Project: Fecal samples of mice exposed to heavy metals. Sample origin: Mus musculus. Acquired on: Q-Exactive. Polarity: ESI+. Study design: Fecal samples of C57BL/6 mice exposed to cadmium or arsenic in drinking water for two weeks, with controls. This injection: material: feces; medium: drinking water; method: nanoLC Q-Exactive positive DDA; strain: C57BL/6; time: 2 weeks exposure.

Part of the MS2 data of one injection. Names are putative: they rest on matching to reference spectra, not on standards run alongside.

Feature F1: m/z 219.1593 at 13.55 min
57.034:5[C3H5O+] 57.071:100[C4H9+] 67.055:7[C5H7+] 89.060:5[C4H9O2+] 109.102:18[C8H13+] 127.112:50[C8H15O+ (C3H8O3 lost)] 145.123:9[C8H17O2+ (C3H6O2 lost)] 201.149:20[C11H21O3+ (H2O lost)]
Call: MG 8:0, C11H22O4, [M+H]+ (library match).

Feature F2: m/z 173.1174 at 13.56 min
55.055:3 59.050:4[C3H7O+] 67.055:60[C5H7+] 69.071:3 71.050:4[C4H7O+] 81.071:9[C6H9+ (C3H8O3 lost)] 83.086:7[C6H11+ (C3H6O3 lost)] 85.065:4 91.055:3 93.071:3 95.086:11[C7H11+ (C2H6O3 lost)] 99.081:4 109.102:100[C8H13+ (CH2O2 + H2O lost)] 110.105:3 111.081:4[C7H11O+ (C2H6O2 lost)] 113.060:3 119.086:6[C9H11+ (3 H2O lost)] 127.076:3 137.096:4[C9H13O+ (2 H2O lost)] 155.071:3 155.107:9[C9H15O2+ (H2O lost)] 173.117:9[C9H17O3+ precursor]
Call: C9H17O3+; most likely C9H16O3 as [M+H]+. No structure assigned. (p = 0.95)

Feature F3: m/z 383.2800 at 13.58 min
71.050:36[C4H7O+] 81.071:63[C6H9+] 93.070:58[C7H9+] 95.086:79[C7H11+] 105.070:40[C8H9+] 107.086:83[C8H11+] 109.065:29[C7H9O+] 109.102:89[C8H13+] 119.086:77[C9H11+] 121.102:64[C9H13+] 123.081:45[C8H11O+] 123.117:35[C9H15+] 127.112:34[C8H15O+] 133.102:82[C10H13+] 135.117:100[C10H15+] 145.102:33[C11H13+] 147.117:82[C11H15+] 149.133:29[C11H17+] 153.128:33[C10H17O+] 159.117:34[C12H15+] 161.133:29[C12H17+] 213.164:28
Call: C22H39O5+; most likely C22H38O5 as [M+H]+. No structure assigned. (p = 0.94)

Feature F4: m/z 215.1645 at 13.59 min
55.055:3 67.055:2 69.071:19[C5H9+] 71.050:3 71.086:2 73.066:17[C4H9O+] 81.071:13[C6H9+] 83.086:6[C6H11+] 85.065:3 95.086:49[C7H11+] 97.065:3 97.102:6[C7H13+] 109.102:37[C8H13+] 111.117:17[C8H15+] 121.102:3 123.081:12 151.148:100[C11H19+ (CH2O2 + H2O lost)] 152.152:3 169.159:4[C11H21O+ (CH2O2 lost)] 180.069:2
Call: C12H23O3+; most likely C12H22O3 as [M+H]+. No structure assigned. (p = 0.98)

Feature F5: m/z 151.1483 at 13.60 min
57.071:5[C4H9+ (C7H10 lost)] 67.055:19[C5H7+ (C6H12 lost)] 69.071:7[C5H9+ (C6H10 lost)] 71.086:4[C5H11+ (C6H8 lost)] 79.055:5[C6H7+ (C5H12 lost)] 81.071:34[C6H9+ (C5H10 lost)] 89.060:6 91.055:5 93.071:10[C7H9+ (C4H10 lost)] 95.050:4 95.086:100[C7H11+ (C4H8 lost)] 96.090:3 105.070:11 106.066:39 107.086:28[C8H11+ (C3H8 lost)] 109.065:17 109.102:77[C8H13+ (C3H6 lost)] 123.081:7 123.117:8[C9H15+ (C2H4 lost)] 133.065:4 133.102:7 151.148:31[C11H19+ precursor]
Call: Composition C11H19+; not identified further. (p = 1.00)

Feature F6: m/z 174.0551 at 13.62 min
67.055:5 109.102:6 110.105:2 118.066:6[C8H8N+ (C2O2 lost)] 128.050:4 132.045:30[C8H6NO+ (C2H2O lost)] 146.060:97[C9H8NO+ (CO lost)] 147.064:2 174.055:100[C10H8NO2+ precursor]
Call: Composition C10H8NO2+; not identified further. (p = 1.00)

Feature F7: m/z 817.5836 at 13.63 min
81.071:3 105.070:5[C8H9+] 133.102:4 145.101:5[C11H13+] 147.117:5[C11H15+] 159.117:18[C12H15+] 161.133:7[C12H17+] 173.133:5[C13H17+] 175.149:3 193.123:8[C12H17O2+] 195.138:3 199.149:5[C15H19+] 207.139:4 211.133:13[C12H19O3+] 213.164:5[C16H21+] 249.110:4 293.211:7[C18H29O3+] 319.243:7[C24H31+] 337.253:23[C24H33O+] 355.264:100[C24H35O2+] 373.274:26[C24H37O3+] 413.267:4
Call: Composition C48H81O10+; not identified further. (p = 1.00).
Candidates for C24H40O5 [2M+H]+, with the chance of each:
30% Muricholic acid, CC(CCC(=O)O)C1CCC2C3C(O)C(O)C4CC(O)CCC4(C)C3CCC12C
70% something else

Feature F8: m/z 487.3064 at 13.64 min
95.086:42[C7H11+] 105.070:34[C8H9+] 107.086:34[C8H11+] 119.086:58[C9H11+] 133.102:51[C10H13+] 145.101:62[C11H13+] 147.117:45[C11H15+] 157.102:35[C12H13+] 159.117:72[C12H15+] 161.133:99[C12H17+] 171.117:49[C13H15+] 173.133:77[C13H17+] 175.149:37[C13H19+] 185.133:54[C14H17+] 187.149:100[C14H19+] 199.149:79[C15H19+] 201.164:37[C15H21+] 231.138:35[C15H19O2+] 245.154:50 405.280:44[C28H37O2+ (CH6O4 lost)] 423.290:59[C28H39O3+ (CH2O2 + H2O lost)] 441.302:38
Call: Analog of ilexgeninA (CC1CCC2(C(=O)O)CCC3(C)C(=CCC4C5(C)CCC(O)C(C)(C(=O)O)C5CCC43C)C2C1(C)O); mass difference -16.0313, -CH4. So [M+H]+ of C29H42O6. The scaffold is a hypothesis.

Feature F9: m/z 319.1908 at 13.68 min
55.055:10[C4H7+] 81.071:10[C6H9+] 93.071:14[C7H9+] 95.086:15[C7H11+] 97.102:45[C7H13+] 107.086:11[C8H11+] 109.102:14[C8H13+] 121.102:16[C9H13+] 125.097:13[C8H13O+] 149.096:20[C10H13O+] 151.076:8[C9H11O2+] 165.091:100[C10H13O2+] 177.092:39[C11H13O2+] 189.092:12[C12H13O2+] 191.107:17[C12H15O2+] 203.107:100[C13H15O2+] 205.123:14[C13H17O2+] 219.102:16[C13H15O3+] 273.186:9[C18H25O2+ (CH2O2 lost)] 283.170:11[C19H23O2+ (2 H2O lost)] 301.181:31[C19H25O3+ (H2O lost)] 319.191:8[C19H27O4+ precursor]
Call: Composition C19H27O4+; not identified further. (p = 0.99)

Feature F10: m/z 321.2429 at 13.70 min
69.071:24[C5H9+] 81.071:36[C6H9+] 93.071:29[C7H9+] 95.086:67[C7H11+] 107.086:42[C8H11+] 109.065:17[C7H9O+] 109.102:100[C8H13+] 119.086:22[C9H11+] 121.102:44[C9H13+] 123.081:17[C8H11O+] 123.117:37[C9H15+] 133.102:26[C10H13+] 135.117:38[C10H15+] 137.097:40[C9H13O+] 147.117:26[C11H15+] 149.133:19[C11H17+] 151.112:52[C10H15O+] 163.112:17[C11H15O+] 165.092:43[C10H13O2+] 179.108:19[C11H15O2+] 303.233:39[C20H31O2+ (H2O lost)] 321.241:24[C20H33O3+ precursor]
Call: Composition C20H33O3+; not identified further. (p = 1.00)

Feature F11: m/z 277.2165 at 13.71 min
67.055:41[C5H7+] 69.071:15[C5H9+] 79.055:29[C6H7+] 81.071:49[C6H9+] 91.055:15[C7H7+] 93.071:55[C7H9+] 95.086:47[C7H11+] 105.070:17[C8H9+] 107.086:52[C8H11+] 109.102:45[C8H13+] 119.086:24[C9H11+] 121.102:100[C9H13+] 123.117:14[C9H15+] 131.086:14[C10H11+] 133.102:24[C10H13+] 135.117:90[C10H15+] 147.117:25[C11H15+] 149.133:30[C11H17+] 163.112:13[C11H15O+] 235.170:47[C15H23O2+ (C3H6 lost)] 259.206:16[C18H27O+ (H2O lost)] 277.217:82[C18H29O2+ precursor]
Call: Composition C18H29O2+; not identified further. (p = 1.00)

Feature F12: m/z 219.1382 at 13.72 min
57.071:13[C4H9+] 81.071:6[C6H9+] 93.071:19[C7H9+] 95.086:23[C7H11+] 97.065:14[C6H9O+] 105.070:6[C8H9+] 107.086:7[C8H11+] 119.086:6[C9H11+] 121.065:65[C8H9O+ (C6H10O lost)] 121.102:8[C9H13+ (C5H6O2 lost)] 123.081:73[C8H11O+ (C6H8O lost)] 127.112:7[C8H15O+ (C6H4O lost)] 131.086:8[C10H11+ (C4H8O2 lost)] 145.102:11[C11H13+ (C3H6O2 lost)] 147.117:8[C11H15+ (C3H4O2 lost)] 149.096:16[C10H13O+ (C4H6O lost)] 159.117:10[C12H15+ (C2H4O2 lost)] 173.133:25[C13H17+ (CH2O2 lost)] 183.117:9[C14H15+ (2 H2O lost)] 191.144:19[C13H19O+ (CO lost)] 201.128:56[C14H17O+ (H2O lost)] 219.138:100[C14H19O2+ precursor]
Call: Composition C14H19O2+; not identified further. (p = 1.00)

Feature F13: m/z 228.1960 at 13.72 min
67.055:24[C5H7+] 69.071:22[C5H9+] 81.071:43[C6H9+] 83.086:47[C6H11+] 85.065:23[C5H9O+] 93.070:16[C7H9+] 95.086:94[C7H11+] 97.065:17[C6H9O+] 97.102:40[C7H13+] 107.086:15[C8H11+] 109.102:81[C8H13+] 111.081:21[C7H11O+] 119.086:20[C9H11+] 121.102:16[C9H13+] 123.081:17[C8H11O+] 133.101:33[C10H13+ (C3H13NO2 lost)] 137.096:14 147.117:22[C11H15+ (C2H11NO2 lost)] 151.148:15[C11H19+ (C2H7NO2 lost)] 175.148:100[C13H19+ (2 H2O + NH3 lost)] 192.111:16 193.159:45[C13H21O+ (H2O + NH3 lost)]
Call: Composition C13H26NO2+; not identified further. Class: Fatty Acyls. (p = 1.00)

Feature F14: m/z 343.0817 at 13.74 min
81.071:12[C6H9+] 95.086:15 97.065:7[C6H9O+] 105.034:14[C7H5O+] 109.102:10 121.102:9 135.117:7 207.081:7[C15H11O+] 211.076:45[C14H11O2+] 223.076:11[C15H11O2+] 237.055:7[C15H9O3+] 237.091:7 239.071:36[C15H11O3+] 251.071:16[C16H11O3+ (C2H4O4 lost)] 253.086:8[C16H13O3+ (C2H2O4 lost)] 265.050:100[C16H9O4+ (C2H6O3 lost)] 269.081:19[C16H13O4+ (C2H2O3 lost)] 271.097:7[C16H15O4+ (C2O3 lost)] 279.066:25[C17H11O4+ (CH2O2 + H2O lost)] 281.082:15[C17H13O4+ (CH2O3 lost)] 283.061:80[C16H11O5+ (C2H4O2 lost)] 307.061:22[C18H11O5+ (2 H2O lost)]
Call: Composition C18H15O7+; not identified further. (p = 1.00)

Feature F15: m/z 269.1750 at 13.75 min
69.071:40[C5H9+] 81.071:73[C6H9+] 93.071:43[C7H9+] 95.086:99[C7H11+] 97.065:34[C6H9O+] 107.086:62[C8H11+] 109.102:79[C8H13+] 111.081:38[C7H11O+] 121.102:59[C9H13+] 123.081:73[C8H11O+] 123.117:35[C9H15+] 133.102:40[C10H13+] 135.081:40[C9H11O+] 135.117:41[C10H15+] 137.097:34[C9H13O+] 187.149:56[C14H19+ (CH6O4 lost)] 193.123:40[C12H17O2+ (C3H8O2 lost)] 205.159:61[C14H21O+ (CH2O2 + H2O lost)] 215.144:39[C15H19O+ (3 H2O lost)] 233.154:100[C15H21O2+ (2 H2O lost)] 251.165:34[C15H23O3+ (H2O lost)] 251.201:39
Call: Composition C15H25O4+; not identified further. (p = 1.00)

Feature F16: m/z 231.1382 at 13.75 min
57.071:30[C4H9+] 67.055:6[C5H7+] 81.071:4[C6H9+] 91.055:6[C7H7+] 93.071:6[C7H9+] 95.086:5[C7H11+] 105.070:6[C8H9+] 107.086:7[C8H11+] 109.102:16[C8H13+] 127.112:100[C8H15O+] 131.086:6[C10H11+] 143.086:4[C11H11+ (C4H8O2 lost)] 145.101:4 149.133:7[C11H17+ (C4H2O2 lost)] 159.117:8[C12H15+ (C3H4O2 lost)] 167.143:5 171.138:4 185.133:8[C14H17+ (CH2O2 lost)] 195.138:13 213.128:4[C15H17O+ (H2O lost)] 213.149:14 231.138:24[C15H19O2+ precursor]
Call: Composition C15H19O2+; not identified further. (p = 1.00)

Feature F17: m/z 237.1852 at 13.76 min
81.071:38[C6H9+] 93.071:56[C7H9+] 95.086:78[C7H11+] 107.086:44[C8H11+] 109.102:55[C8H13+] 119.086:71[C9H11+] 121.065:100[C8H9O+] 121.101:47[C9H13+] 123.081:94[C8H11O+] 131.086:40 135.081:39[C9H11O+] 145.102:77 159.117:51[C12H15+ (C3H10O2 lost)] 173.133:62[C13H17+ (C2H8O2 lost)] 177.128:44[C12H17O+ (C3H8O lost)] 179.107:49[C11H15O2+ (C4H10 lost)] 191.144:39[C13H19O+ (C2H6O lost)] 201.128:72 201.164:62[C15H21+ (2 H2O lost)] 219.139:94 219.175:53[C15H23O+ (H2O lost)] 237.186:50[C15H25O2+ precursor]
Call: C15H25O2+; most likely C15H24O2 as [M+H]+. No structure assigned. (p = 0.92)

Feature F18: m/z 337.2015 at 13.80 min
81.071:9[C6H9+] 95.086:11[C7H11+] 107.086:11[C8H11+] 109.102:10[C8H13+] 120.081:11 121.102:9[C9H13+] 123.081:7[C8H11O+] 135.081:9[C9H11O+] 139.112:12[C9H15O+] 149.097:7[C10H13O+] 151.076:11[C9H11O2+] 163.076:100[C10H11O2+] 165.091:43[C10H13O2+] 181.087:8[C10H13O3+] 203.107:14[C13H15O2+] 255.212:11 273.186:8[C18H25O2+ (CH2O2 + H2O lost)] 273.222:12 283.170:16[C19H23O2+ (3 H2O lost)] 301.181:50[C19H25O3+ (2 H2O lost)] 301.217:7 319.192:58[C19H27O4+ (H2O lost)]
Call: Precursor ion composition C19H29O5+; no structure assigned.

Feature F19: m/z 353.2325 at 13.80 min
81.071:91[C6H9+] 93.071:44[C7H9+] 95.086:82[C7H11+] 107.086:51[C8H11+] 109.065:62[C7H9O+] 109.102:60[C8H13+] 121.102:54[C9H13+] 123.081:61[C8H11O+] 123.117:61[C9H15+] 127.076:85[C7H11O2+] 133.102:40[C10H13+] 137.097:41[C9H13O+] 145.102:43[C11H13+] 151.112:49[C10H15O+] 157.102:100[C12H13+] 159.117:48[C12H15+] 167.071:40[C9H11O3+] 211.149:88 253.160:89[C18H21O+] 271.170:76[C18H23O2+ (C2H10O3 lost)] 317.214:44 335.234:70
Call: Composition C20H33O5+; not identified further. (p = 0.99)

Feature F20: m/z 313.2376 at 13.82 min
67.055:28[C5H7+] 71.086:36[C5H11+] 81.071:33[C6H9+] 83.086:22[C6H11+] 93.071:23[C7H9+] 95.086:32[C7H11+] 97.102:34[C7H13+] 99.081:46[C6H11O+] 107.086:31[C8H11+] 109.102:46[C8H13+] 121.102:22[C9H13+] 125.096:46[C8H13O+] 127.112:18[C8H15O+] 133.102:20[C10H13+] 135.117:34[C10H15+] 141.128:100 161.133:18[C12H17+] 163.112:23[C11H15O+] 169.123:43 189.113:26 277.217:80[C18H29O2+ (2 H2O lost)] 295.228:50[C18H31O3+ (H2O lost)]
Call: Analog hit: FA 18:2;O3 | [M+H-H2O]+ | delta +2.0157 | +H2. That gives C18H33O4+. The formula is firmer than the structure.
